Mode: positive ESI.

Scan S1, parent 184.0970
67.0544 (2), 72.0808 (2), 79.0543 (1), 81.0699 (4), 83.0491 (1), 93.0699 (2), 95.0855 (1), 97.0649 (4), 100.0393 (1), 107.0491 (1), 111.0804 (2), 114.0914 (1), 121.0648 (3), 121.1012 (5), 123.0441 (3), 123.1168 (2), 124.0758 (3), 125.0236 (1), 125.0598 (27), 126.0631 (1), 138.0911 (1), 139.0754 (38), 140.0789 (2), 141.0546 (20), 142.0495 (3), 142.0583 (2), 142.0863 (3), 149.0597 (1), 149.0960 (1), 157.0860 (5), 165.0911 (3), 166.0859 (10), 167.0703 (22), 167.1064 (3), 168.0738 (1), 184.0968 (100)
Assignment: The ion is C9H14NO3+. Confidence 1.00. tR 5.2 min.
Peak assignments: 184.0968: C9H14NO3+ precursor | 167.0703: C9H11O3+ (loss of NH3) | 166.0859: C9H12NO2+ (loss of H2O) | 157.0860: C8H13O3+ (loss of HCN) | 142.0863: C7H12NO2+ (loss of C2H2O) | 142.0495: C6H8NO3+ (loss of C3H6) | 141.0546: C7H9O3+ (loss of C2H5N) | 139.0754: C8H11O2+ (loss of CH3NO) | 125.0598: C7H9O2+ (loss of C2H5NO) | 124.0758: C7H10NO+ (loss of C2H4O2) | 123.0441: C7H7O2+ (loss of C2H7NO) | 121.0648: C8H9O+ (loss of CH5NO2) | 111.0804: C7H11O+ (loss of C2H3NO2) | 97.0649: C6H9O+ (loss of C3H5NO2) | 93.0699: C7H9+ (loss of C2H5NO3) | 81.0699: C6H9+ | 72.0808: C4H10N+

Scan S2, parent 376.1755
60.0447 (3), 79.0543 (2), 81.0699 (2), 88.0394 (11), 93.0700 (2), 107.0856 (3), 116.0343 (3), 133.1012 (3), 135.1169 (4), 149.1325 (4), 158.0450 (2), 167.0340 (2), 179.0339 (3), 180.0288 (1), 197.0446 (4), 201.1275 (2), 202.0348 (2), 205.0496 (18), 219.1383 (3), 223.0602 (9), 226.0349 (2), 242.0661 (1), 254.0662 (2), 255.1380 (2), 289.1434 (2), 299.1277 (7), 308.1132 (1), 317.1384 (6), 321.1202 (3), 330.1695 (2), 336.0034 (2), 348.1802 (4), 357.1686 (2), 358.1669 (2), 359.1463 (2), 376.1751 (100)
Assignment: C20H26NO6+; most likely C20H25NO6 as [M+H]+. No structure assigned. Confidence 0.80. tR 5.2 min.
Peak assignments: 376.1751: C20H26NO6+ precursor | 348.1802: C19H26NO5+ (loss of CO) | 330.1695: C19H24NO4+ (loss of CH2O2) | 321.1202: C16H19NO6+• | 317.1384: C18H21O5+ (loss of C2H5NO) | 308.1132: C15H18NO6+ (loss of C5H8) | 299.1277: C18H19O4+ (loss of C2H7NO2) | 289.1434: C17H21O4+ (loss of C3H5NO2) | 255.1380: C17H19O2+ | 254.0662: C11H12NO6+ | 242.0661: C10H12NO6+ | 226.0349: C9H8NO6+ | 223.0602: C11H11O5+ | 219.1383: C14H19O2+ | 205.0496: C11H9O4+ | 202.0348: C7H8NO6+ | 201.1275: C14H17O+ | 197.0446: C9H9O5+ | 180.0288: C8H6NO4+ | 179.0339: C9H7O4+ | 167.0340: C8H7O4+ | 158.0450: C6H8NO4+ | 149.1325: C11H17+ | 135.1169: C10H15+ | 133.1012: C10H13+ | 116.0343: C4H6NO3+ | 107.0856: C8H11+ | 93.0700: C7H9+ | 88.0394: C3H6NO2+ | 81.0699: C6H9+ | 79.0543: C6H7+ | 60.0447: C2H6NO+

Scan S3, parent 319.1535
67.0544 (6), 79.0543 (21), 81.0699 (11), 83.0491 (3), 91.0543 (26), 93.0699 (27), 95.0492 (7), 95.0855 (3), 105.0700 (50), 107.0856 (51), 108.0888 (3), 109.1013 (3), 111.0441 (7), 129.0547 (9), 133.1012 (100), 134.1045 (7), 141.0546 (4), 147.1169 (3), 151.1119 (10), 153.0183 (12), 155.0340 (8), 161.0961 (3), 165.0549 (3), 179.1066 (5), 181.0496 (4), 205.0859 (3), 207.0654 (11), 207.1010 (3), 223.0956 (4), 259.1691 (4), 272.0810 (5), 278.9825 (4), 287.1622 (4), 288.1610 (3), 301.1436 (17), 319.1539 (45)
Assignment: C18H23O5+; most likely C18H22O5 as [M+H]+. No structure assigned. Confidence 0.85. tR 5.3 min.
Peak assignments: 319.1539: C18H23O5+ precursor | 301.1436: C18H21O4+ (loss of H2O) | 223.0956: C12H15O4+ (loss of C6H8O) | 207.0654: C11H11O4+ | 179.1066: C11H15O2+ | 155.0340: C7H7O4+ | 153.0183: C7H5O4+ | 151.1119: C10H15O+ | 133.1012: C10H13+ | 129.0547: C6H9O3+ | 111.0441: C6H7O2+ | 107.0856: C8H11+ | 105.0700: C8H9+ | 95.0492: C6H7O+ | 93.0699: C7H9+ | 91.0543: C7H7+ | 81.0699: C6H9+ | 79.0543: C6H7+ | 67.0544: C5H7+

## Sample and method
Organism or sample type: Alternaria
Mass spectrometer: Q Exactive
Material: fungal culture extract
Time: 3 weeks
Method: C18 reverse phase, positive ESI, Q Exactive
Extract: ethyl acetate
Study: Chemical and Genetic Fungal Diversity
MassIVE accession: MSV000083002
